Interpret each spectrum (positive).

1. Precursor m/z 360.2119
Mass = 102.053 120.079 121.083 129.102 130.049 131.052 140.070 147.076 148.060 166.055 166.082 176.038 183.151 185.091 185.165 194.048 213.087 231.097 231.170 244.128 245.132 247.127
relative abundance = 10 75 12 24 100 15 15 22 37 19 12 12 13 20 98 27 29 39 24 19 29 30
ann = - - - [C6H13N2O+] [C5H8NO3+] - [C7H10NO2+] [C5H11N2O3+] [C5H10NO4+] - [C4H12N3O4+] - - [C8H13N2O3+] [C10H21N2O+] - [C9H13N2O4+] [C9H15N2O5+] [C11H23N2O3+] [C10H18N3O4+] - -
Result: Ion C16H30N3O6+, likely [M+H]+ of C16H29N3O6; structure open. Retention 2.6 min.

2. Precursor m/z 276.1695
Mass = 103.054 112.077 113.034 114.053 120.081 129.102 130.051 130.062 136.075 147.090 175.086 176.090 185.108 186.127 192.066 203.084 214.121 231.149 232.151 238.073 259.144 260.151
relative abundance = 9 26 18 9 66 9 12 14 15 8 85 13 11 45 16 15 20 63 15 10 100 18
ann = [C8H7+] - [C4H5N2O2+] - [C8H10N+] [C6H13N2O+] [C8H6N2+•] - [C8H10NO+] [C9H11N2+] [C10H11N2O+] - - [C13H16N+] - - [C14H16NO+] [C14H19N2O+] - - [C15H19N2O2+] [C15H20N2O2+•]
Result: The ion is C15H22N3O2+. Likely class: Carboxylic acids and derivatives. Retention 2.7 min.
Structure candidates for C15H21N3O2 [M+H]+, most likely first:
  3-(4-aminobutyl)-6-benzylpiperazine-2,5-dione, NCCCCC1NC(=O)C(Cc2ccccc2)NC1=O: 0.17
  CC(C)(N)CC1NC(=O)C(Cc2ccccc2)NC1=O (in silico): 0.03
  not listed: 0.80

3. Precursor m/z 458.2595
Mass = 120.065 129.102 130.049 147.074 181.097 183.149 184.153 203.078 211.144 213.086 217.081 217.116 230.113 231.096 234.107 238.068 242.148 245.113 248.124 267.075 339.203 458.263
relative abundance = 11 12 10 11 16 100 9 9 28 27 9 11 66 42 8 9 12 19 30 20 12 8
ann = [C4H10NO3+] [C6H13N2O+] [C5H8NO3+] - [C9H13N2O2+] [C10H19N2O+] - - [C11H19N2O2+] [C9H13N2O4+] [C8H13N2O5+] [C9H17N2O4+] [C9H16N3O4+] [C9H15N2O5+] [C8H16N3O5+] - [C11H20N3O3+] - [C9H18N3O5+] - - [C20H36N5O7+ precursor]
Result: Ion C20H36N5O7+, likely [M+H]+ of C20H35N5O7; structure open. Retention 2.8 min.

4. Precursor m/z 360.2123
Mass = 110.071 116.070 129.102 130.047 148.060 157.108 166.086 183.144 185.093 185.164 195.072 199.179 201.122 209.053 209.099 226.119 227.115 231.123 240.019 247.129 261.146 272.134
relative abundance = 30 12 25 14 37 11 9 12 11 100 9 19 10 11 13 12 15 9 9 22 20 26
ann = [C5H8N3+] [C5H10NO2+] [C6H13N2O+] - [C5H10NO4+] - [C9H12NO2+] - [C11H11N3+•] [C10H21N2O+] - [C11H23N2O+] [C9H17N2O3+] - - [C12H18O4+•] [C11H17NO4+•] - - [C10H19N2O5+] [C14H19N3O2+•] -
Result: Ion C16H30N3O6+, likely [M+H]+ of C16H29N3O6; structure open. Retention 3.2 min.
Structure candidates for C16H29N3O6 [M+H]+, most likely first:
  Leu-Val-Glu, CC(C)CC(N)C(=O)NC(C(=O)NC(CCC(=O)O)C(=O)O)C(C)C: 0.06
  Ile-Val-Glu, CCC(C)C(N)C(=O)NC(C(=O)NC(CCC(=O)O)C(=O)O)C(C)C: 0.04
  not listed: 0.90

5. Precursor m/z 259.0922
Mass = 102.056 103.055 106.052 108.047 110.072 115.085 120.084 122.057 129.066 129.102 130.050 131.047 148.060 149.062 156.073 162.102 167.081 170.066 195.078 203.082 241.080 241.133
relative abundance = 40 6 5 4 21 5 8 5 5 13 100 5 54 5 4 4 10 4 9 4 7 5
ann = - - - - - [C5H11N2O+] - - - [C6H13N2O+] [C5H8NO3+] - [C5H10NO4+] - - - [C8H11N2O2+] - - - - -
Result: The ion is C10H15N2O6+. Likely class: Carboxylic acids and derivatives. Retention 3.2 min.

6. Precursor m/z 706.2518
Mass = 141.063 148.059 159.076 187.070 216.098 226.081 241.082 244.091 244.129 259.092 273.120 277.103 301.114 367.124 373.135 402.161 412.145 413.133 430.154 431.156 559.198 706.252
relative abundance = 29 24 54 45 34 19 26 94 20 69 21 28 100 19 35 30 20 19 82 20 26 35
ann = - [C5H10NO4+] [C6H11N2O3+] [C7H11N2O4+] [C9H10N7+] [C9H12N3O4+] - [C9H14N3O5+] - - - - - - - [C15H24N5O8+] [C16H22N5O8+] [C9H25N4O14+] - - - [C26H40N7O16+ precursor]
Result: Ion C26H40N7O16+, likely [M+H]+ of C26H39N7O16; structure open. Likely class: Polypeptides. Retention 3.3 min.

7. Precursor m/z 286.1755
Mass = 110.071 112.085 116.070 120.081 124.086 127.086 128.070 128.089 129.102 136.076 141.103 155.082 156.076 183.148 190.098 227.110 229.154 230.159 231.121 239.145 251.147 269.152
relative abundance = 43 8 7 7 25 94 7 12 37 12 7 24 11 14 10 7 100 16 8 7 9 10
ann = [C5H8N3+] - [C5H10NO2+] [C8H10N+] [C6H10N3+] [C6H11N2O+] [C6H10NO2+] - [C6H13N2O+] - - - [C6H10N3O2+] [C10H19N2O+] - - [C11H21N2O3+] - - - - -
Result: Ion C13H24N3O4+, likely [M+H]+ of C13H23N3O4; structure open. Retention 3.5 min.
Structure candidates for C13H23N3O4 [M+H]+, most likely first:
  Gly-Pro-Ile, CCC(C)C(NC(=O)C1CCCN1C(=O)CN)C(=O)O: 0.14
  Gly-Pro-Leu, CC(C)CC(NC(=O)C1CCCN1C(=O)CN)C(=O)O: 0.08
  not listed: 0.78

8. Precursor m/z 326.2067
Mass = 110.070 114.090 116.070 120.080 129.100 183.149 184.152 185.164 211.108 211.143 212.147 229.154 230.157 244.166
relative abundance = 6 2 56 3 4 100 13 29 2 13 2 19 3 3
ann = - - [C5H10NO2+] - - [C10H19N2O+] - [C10H21N2O+] - [C11H19N2O2+] - [C11H21N2O3+] - -
Result: Ion C16H28N3O4+, likely [M+H]+ of C16H27N3O4; structure open. Retention 4.0 min.
Structure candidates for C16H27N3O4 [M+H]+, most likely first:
  Pro-Ile-Pro, CCC(C)C(NC(=O)C1CCCN1)C(=O)N1CCCC1C(=O)O: 0.22
  Pro-Leu-Pro, CC(C)CC(NC(=O)C1CCCN1)C(=O)N1CCCC1C(=O)O: 0.11
  Ile-Pro-Pro, CCC(C)C(N)C(=O)N1CCCC1C(=O)N1CCCC1C(=O)O: 0.07
  not listed: 0.60

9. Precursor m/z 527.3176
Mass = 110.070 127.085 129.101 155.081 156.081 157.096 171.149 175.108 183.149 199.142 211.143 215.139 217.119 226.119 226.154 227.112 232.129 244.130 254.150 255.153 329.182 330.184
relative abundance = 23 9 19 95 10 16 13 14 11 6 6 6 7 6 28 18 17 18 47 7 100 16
ann = [C5H8N3+] [C6H11N2O+] [C6H13N2O+] [C7H11N2O2+] - [C7H13N2O2+] [C9H19N2O+] - [C10H19N2O+] - [C11H19N2O2+] - [C10H13N6+] - [C11H20N3O2+] - [C9H18N3O4+] - [C14H22O4+•] - [C16H27NO6+•] -
Result: Ion C24H43N6O7+, likely [M+H]+ of C24H42N6O7; structure open. Likely class: Polypeptides. Retention 4.0 min.
Structure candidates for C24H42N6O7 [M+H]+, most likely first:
  CC(C)C(N)C(=O)NC(C(=O)N1CCCC1C(=O)NCC(=O)NC(C(=O)NCC(=O)O)C(C)C)C(C)C (in silico): 0.22
  not listed: 0.78

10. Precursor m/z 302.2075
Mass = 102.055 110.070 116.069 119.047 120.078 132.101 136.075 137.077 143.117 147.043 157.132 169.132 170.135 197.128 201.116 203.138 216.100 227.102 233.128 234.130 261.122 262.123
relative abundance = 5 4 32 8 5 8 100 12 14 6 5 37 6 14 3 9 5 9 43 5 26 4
ann = [C4H8NO2+] - - - - [C6H14NO2+] [C8H10NO+] - [C7H15N2O+] [C9H7O2+] [C8H17N2O+] [C9H17N2O+] - [C10H17N2O2+] - [C9H19N2O3+] - - - - - -
Result: Ion C14H28N3O4+, likely [M+H]+ of C14H27N3O4; structure open. Retention 4.1 min.

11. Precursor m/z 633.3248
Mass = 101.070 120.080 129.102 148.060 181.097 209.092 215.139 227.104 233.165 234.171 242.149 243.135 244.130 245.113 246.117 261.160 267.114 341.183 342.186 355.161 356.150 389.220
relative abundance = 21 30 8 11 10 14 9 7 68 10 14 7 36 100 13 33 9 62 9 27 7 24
ann = [C4H9N2O+] [C8H10N+] [C6H13N2O+] [C5H10NO4+] [C9H13N2O2+] [C10H13N2O3+] - - [C14H21N2O+] - [C11H20N3O3+] [C12H15N6+] - [C11H13N6O+] - - - - - - - [C25H29N2O2+]
Result: Ion C30H45N6O9+, likely [M+H]+ of C30H44N6O9; structure open. Likely class: Polypeptides. Retention 4.2 min.
Structure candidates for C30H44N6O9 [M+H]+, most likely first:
  CC(C)CC(NC(=O)C(N)Cc1ccccc1)C(=O)NC(CCC(N)=O)C(=O)N1CCCC1C(=O)NC(CCC(=O)O)C(=O)O (in silico): 0.10
  CCC(C)C(NC(=O)C(N)Cc1ccccc1)C(=O)NC(CCC(N)=O)C(=O)N1CCCC1C(=O)NC(CCC(=O)O)C(=O)O (in silico): 0.03
  not listed: 0.87

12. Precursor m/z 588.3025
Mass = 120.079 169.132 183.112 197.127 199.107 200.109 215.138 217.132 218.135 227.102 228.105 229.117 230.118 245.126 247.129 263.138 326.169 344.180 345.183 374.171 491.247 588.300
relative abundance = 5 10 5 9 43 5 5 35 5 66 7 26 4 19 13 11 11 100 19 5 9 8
ann = [C8H10N+] [C9H17N2O+] [C9H15N2O2+] [C10H17N2O2+] [C9H15N2O3+] - [C10H19N2O3+] [C13H17N2O+] - [C10H15N2O4+] - [C10H17N2O4+] - [C14H17N2O2+] [C10H19N2O5+] [C14H19N2O3+] [C15H24N3O5+] [C15H26N3O6+] - - [C24H35N4O7+] [C29H42N5O8+ precursor]
Result: Ion C29H42N5O8+, likely [M+H]+ of C29H41N5O8; structure open. Likely class: Polypeptides. Retention 4.5 min.
Structure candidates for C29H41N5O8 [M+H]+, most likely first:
  CC(C)C(NC(=O)C(CCC(=O)O)NC(=O)C1CCCN1C(=O)C(Cc1ccccc1)NC(=O)C1CCCN1)C(=O)O (in silico): 0.18
  CC(C)C(NC(=O)C(CCC(=O)O)NC(=O)C1CCCN1C(=O)C1CCCN1C(=O)C(N)Cc1ccccc1)C(=O)O (in silico): 0.03
  not listed: 0.79

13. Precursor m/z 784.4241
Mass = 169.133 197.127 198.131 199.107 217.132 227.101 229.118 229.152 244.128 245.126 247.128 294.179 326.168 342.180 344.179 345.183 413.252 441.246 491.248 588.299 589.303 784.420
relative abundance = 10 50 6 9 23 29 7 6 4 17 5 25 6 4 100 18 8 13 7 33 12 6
ann = [C9H17N2O+] [C10H17N2O2+] - [C9H15N2O3+] [C13H17N2O+] [C10H15N2O4+] [C10H17N2O4+] - - - - [C15H24N3O3+] - - [C15H26N3O6+] - - - [C24H35N4O7+] [C29H42N5O8+] - [C39H58N7O10+ precursor]
Result: Ion C39H58N7O10+, likely [M+H]+ of C39H57N7O10; structure open. Likely class: Carboxylic acids and derivatives. Retention 5.2 min.
Structure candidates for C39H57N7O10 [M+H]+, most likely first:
  CC(C)C(NC(=O)C(CCC(=O)O)NC(=O)C1CCCN1C(=O)C(Cc1ccccc1)NC(=O)C1CCCN1C(=O)C(NC(=O)C1CCCN1)C(C)C)C(=O)O (in silico): 0.07
  CC(C)C(N)C(=O)N1CCCC1C(=O)N1CCCC1C(=O)NC(Cc1ccccc1)C(=O)N1CCCC1C(=O)NC(CCC(=O)O)C(=O)NC(C(=O)O)C(C)C (in silico): 0.04
  not listed: 0.89

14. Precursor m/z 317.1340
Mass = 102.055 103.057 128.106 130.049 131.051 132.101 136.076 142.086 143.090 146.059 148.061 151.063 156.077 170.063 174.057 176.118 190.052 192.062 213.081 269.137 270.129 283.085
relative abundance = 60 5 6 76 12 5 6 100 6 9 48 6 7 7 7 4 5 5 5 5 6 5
ann = [C4H8NO2+] - [C7H14NO+] [C5H8NO3+] - [C6H14NO2+] - [C7H12NO2+] - [C9H8NO+] - - - - - - - - - - - -
Result: Ion C13H21N2O7+, likely [M+H]+ of C13H20N2O7; structure open. Likely class: Carboxylic acids and derivatives. Retention 5.4 min.

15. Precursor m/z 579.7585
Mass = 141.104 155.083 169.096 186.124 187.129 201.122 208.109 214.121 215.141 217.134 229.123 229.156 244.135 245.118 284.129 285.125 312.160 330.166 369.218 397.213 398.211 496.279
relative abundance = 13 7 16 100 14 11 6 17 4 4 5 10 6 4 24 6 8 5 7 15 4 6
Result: Unknown. Retention 6.5 min.

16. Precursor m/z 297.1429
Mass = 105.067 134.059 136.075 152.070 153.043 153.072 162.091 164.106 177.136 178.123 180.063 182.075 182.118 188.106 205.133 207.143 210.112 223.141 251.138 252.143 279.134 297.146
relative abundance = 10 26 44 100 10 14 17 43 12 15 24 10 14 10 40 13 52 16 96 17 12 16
ann = - [C8H8NO+] [C8H10NO+] [C8H10NO2+] - - [C10H12NO+] [C10H14NO+] - - - - - [C12H14NO+] [C12H17N2O+] - [C11H16NO3+] - [C13H19N2O3+] - - [C14H21N2O5+ precursor]
Result: Ion C14H21N2O5+, likely [M+H]+ of C14H20N2O5; structure open. Likely class: Carboxylic acids and derivatives. Retention 6.5 min.

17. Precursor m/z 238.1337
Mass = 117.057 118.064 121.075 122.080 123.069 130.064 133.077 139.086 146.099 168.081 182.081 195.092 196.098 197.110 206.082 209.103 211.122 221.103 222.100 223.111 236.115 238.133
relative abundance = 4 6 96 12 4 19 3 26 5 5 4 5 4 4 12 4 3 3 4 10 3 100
ann = - [C8H8N+] [C7H9N2+] - - [C9H8N+] - - - [C12H10N+] - [C13H11N2+] - - [C14H10N2+•] - - - - - - [C15H16N3+ precursor]
Result: Ion C15H16N3+, likely [M+H]+ of C15H15N3; structure open. Likely class: Indoles and derivatives. Retention 6.8 min.
Structure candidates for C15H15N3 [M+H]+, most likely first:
  Cc1cnc(C)c(Cc2c[nH]c3ccccc23)n1 (in silico): 0.06
  Cc1cnc(Cc2c[nH]c3ccccc23)c(C)n1 (in silico): 0.06
  not listed: 0.88

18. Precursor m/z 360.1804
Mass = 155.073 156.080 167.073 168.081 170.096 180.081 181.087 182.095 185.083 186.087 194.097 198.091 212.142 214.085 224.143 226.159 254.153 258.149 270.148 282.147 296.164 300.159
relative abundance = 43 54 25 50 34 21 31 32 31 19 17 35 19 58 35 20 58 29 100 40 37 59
ann = [C11H9N+•] [C11H10N+] [C12H9N+•] [C12H10N+] [C12H12N+] [C13H10N+] [C13H11N+•] [C13H12N+] [C12H11NO+•] - [C14H12N+] [C13H12NO+] [C15H18N+] [C13H12NO2+] [C16H18N+] - [C17H20NO+] [C16H20NO2+] [C17H20NO2+] [C18H20NO2+] [C19H22NO2+] [C18H22NO3+]
Result: The ion is C20H26NO5+. Retention 7.4 min.

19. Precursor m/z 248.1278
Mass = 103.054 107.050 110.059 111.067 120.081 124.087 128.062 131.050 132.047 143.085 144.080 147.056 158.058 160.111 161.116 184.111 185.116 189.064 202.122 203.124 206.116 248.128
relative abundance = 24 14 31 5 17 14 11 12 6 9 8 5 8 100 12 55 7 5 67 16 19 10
ann = [C8H7+] - [C6H8NO+] - [C8H10N+] - [C10H8+•] - - [C11H11+] [C10H10N+] - - [C11H14N+] - [C13H14N+] - - [C13H16NO+] - [C12H16NO2+] [C14H18NO3+ precursor]
Result: Ion C14H18NO3+, likely [M+H]+ of C14H17NO3; structure open. Retention 7.8 min.
Structure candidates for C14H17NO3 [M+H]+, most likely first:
  2-(4-oxopent-2-en-2-ylamino)-3-phenylpropanoic acid, CC(=O)C=C(C)NC(Cc1ccccc1)C(=O)O: 0.45
  not listed: 0.55

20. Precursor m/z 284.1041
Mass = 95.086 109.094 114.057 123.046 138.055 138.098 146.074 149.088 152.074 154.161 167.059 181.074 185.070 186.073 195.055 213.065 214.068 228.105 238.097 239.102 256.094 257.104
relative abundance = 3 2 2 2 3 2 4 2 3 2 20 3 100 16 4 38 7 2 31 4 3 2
ann = - - - - - - - - - - [C11H7N2+] - [C11H9N2O+] - - [C12H9N2O2+] - - [C14H12N3O+] - - -
Result: Ion C15H14N3O3+, likely [M+H]+ of C15H13N3O3; structure open. Likely class: Indoles and derivatives. Retention 8.2 min.
Structure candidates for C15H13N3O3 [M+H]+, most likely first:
  2-(9H-pyrido[3,4-b]indole-3-carbonylamino)propanoic acid, CC(NC(=O)c1cc2c(cn1)[nH]c1ccccc12)C(=O)O: 0.51
  CC(NC(=O)c1nccc2c1[nH]c1ccccc12)C(=O)O (in silico): 0.08
  not listed: 0.41

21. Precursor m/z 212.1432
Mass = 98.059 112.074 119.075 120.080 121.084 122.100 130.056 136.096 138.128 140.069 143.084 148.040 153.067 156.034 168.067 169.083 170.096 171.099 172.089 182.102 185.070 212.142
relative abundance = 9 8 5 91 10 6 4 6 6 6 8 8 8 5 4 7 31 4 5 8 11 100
ann = - - - [C8H10N+] - - - - - - [C11H11+] - - - - - [C12H12N+] - - - - [C15H18N+ precursor]
Result: The ion is C15H18N+. Retention 8.8 min.
Structure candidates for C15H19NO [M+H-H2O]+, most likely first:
  pronethalol, CC(C)NCC(O)c1ccc2ccccc2c1: 0.22
  not listed: 0.78

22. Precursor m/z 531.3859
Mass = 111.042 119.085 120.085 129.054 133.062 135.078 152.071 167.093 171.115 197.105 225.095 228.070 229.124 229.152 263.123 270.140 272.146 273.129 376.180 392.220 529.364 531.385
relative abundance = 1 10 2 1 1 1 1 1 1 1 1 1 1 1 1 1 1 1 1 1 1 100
ann = - [C9H11+] - [C6H9O3+] - - - - [C13H15+] - - - - - - - - [C11H22NaO6+] - - - [C27H56NaO8+ precursor]
Result: Ion C27H56NaO8+, likely [M+Na]+ of C27H56O8; structure open. Likely class: Organooxygen compounds. Another ion of the same compound would help confirm this. Retention 9.5 min.

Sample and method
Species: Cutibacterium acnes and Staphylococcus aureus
Instrument: maXis
Extract: methanol-water (4:1)
Treatment: coculture
Material: culture supernatant
Strain: KPA171202 and JE2
Time: day 9
Medium: BHI broth, anaerobic
Study: C.acnes and S.aureus BHI coculture
Tags: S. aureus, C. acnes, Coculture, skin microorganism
